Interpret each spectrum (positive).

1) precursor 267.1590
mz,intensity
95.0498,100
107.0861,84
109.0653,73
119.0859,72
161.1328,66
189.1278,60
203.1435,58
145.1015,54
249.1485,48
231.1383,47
Formula only (level 4): ion C15H23O4+; adduct uncertain. RT 576 s.

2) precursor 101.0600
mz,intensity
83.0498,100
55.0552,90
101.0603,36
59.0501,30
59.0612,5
The ion is C5H9O2+. Class: Lactones. RT 577 s.

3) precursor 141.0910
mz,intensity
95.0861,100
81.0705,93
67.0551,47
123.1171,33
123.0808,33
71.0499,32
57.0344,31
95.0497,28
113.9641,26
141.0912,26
Likely formula C8H12O2 ([M+H]+, ion C8H13O2+). RT 578 s.

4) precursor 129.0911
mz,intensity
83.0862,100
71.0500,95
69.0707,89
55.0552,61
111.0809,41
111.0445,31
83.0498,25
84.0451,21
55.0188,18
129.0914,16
Likely formula C7H12O2 ([M+H]+, ion C7H13O2+). RT 579 s.

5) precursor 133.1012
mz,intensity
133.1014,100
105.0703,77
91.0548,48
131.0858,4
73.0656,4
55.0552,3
The ion is C10H13+. RT 579 s.

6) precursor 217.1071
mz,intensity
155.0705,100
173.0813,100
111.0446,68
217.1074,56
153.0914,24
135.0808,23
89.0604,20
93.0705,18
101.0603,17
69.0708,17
The ion is C10H17O5+. RT 580 s.
Ranked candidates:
  Lactone G (AA-DEG), O=C1CCCCC(=O)OCCOCCO1 as [M+H]+: 30%
  bis(2-hydroxyethyl) hexanedioate, O=C(CCCCC(=O)OCCO)OCCO as [M+H-H2O]+: 10%
  6-[2-(2-hydroxyethoxy)ethoxy]-6-oxohexanoic acid, O=C(O)CCCCC(=O)OCCOCCO as [M+H-H2O]+: 9%
  other: 51%

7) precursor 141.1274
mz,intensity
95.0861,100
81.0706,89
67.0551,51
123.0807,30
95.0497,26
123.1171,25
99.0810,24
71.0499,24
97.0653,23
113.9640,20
Likely formula C9H16O ([M+H]+, ion C9H17O+). RT 580 s.

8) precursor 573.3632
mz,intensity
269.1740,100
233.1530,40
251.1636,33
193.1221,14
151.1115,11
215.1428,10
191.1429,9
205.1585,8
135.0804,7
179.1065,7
Not annotated. RT 584 s.

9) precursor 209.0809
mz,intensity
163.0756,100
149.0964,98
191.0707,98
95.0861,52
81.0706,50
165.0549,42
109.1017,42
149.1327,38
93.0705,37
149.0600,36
The ion is C11H13O4+. RT 588 s.

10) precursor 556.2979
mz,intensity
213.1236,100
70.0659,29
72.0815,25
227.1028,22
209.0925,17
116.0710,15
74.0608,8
The ion is C25H42N5O9+. Class: Polypeptides. RT 590 s.

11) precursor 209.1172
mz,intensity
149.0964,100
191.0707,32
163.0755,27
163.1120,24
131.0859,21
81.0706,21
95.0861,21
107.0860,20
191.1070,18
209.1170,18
The ion is C12H17O3+. RT 590 s.

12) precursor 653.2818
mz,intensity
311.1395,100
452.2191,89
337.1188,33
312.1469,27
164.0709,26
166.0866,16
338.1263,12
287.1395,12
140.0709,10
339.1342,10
No annotation. RT 590 s.

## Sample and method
Organism: Mus musculus
Mass spectrometer: Q-Exactive
Study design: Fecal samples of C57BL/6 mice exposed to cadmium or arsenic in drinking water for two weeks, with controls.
This injection: material: feces; method: nanoLC Q-Exactive positive DDA; strain: C57BL/6; time: 2 weeks exposure; medium: drinking water
Project: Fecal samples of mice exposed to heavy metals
